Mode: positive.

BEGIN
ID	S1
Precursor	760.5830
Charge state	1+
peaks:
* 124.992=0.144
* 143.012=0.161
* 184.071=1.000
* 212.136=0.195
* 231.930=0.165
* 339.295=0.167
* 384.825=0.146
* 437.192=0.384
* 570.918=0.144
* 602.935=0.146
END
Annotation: Fragments are those of a phosphatidylcholine. Mass fits PC 34:1, C42H82NO8P, as [M+H]+. Retention time: 6.1 min.

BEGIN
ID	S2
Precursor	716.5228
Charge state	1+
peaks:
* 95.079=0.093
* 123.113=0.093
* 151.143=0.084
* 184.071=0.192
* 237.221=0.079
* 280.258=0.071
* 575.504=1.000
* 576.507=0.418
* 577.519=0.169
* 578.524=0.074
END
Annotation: Composition C39H75NO8P+; not identified further. Likely class: Glycerophospholipids. Retention time: 7.3 min.
Peak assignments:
  m/z 237.221 C16H29O+
  m/z 575.504 C37H67O4+
  m/z 577.519 C37H69O4+

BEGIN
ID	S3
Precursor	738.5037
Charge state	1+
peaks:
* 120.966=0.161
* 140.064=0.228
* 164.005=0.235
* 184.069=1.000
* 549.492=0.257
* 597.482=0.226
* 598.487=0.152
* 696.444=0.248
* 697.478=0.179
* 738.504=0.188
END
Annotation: Composition C39H74NNaO8P+; not identified further. Likely class: Glycerophospholipids. This ion alone may not settle the call. Retention time: 7.7 min.
Peak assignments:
  m/z 597.482 C37H66NaO4+
  m/z 598.487 C33H70NNaO4P+
  m/z 738.504 precursor

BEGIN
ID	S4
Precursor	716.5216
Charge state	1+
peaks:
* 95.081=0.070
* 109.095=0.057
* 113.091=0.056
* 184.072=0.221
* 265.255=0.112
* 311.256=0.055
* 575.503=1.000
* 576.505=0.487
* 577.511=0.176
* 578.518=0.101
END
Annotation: Composition C39H75NO8P+; not identified further. Likely class: Glycerophospholipids. Retention time: 7.8 min.
Peak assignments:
  m/z 311.256 C19H35O3+
  m/z 575.503 C37H67O4+

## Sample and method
Species named by the depositors: Homo sapiens
Mass spectrometer: maXis
Preparation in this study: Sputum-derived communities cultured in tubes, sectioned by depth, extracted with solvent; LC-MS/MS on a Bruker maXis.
Sample metadata: material: sputum culture section
Title: 3D WinCF Tubes
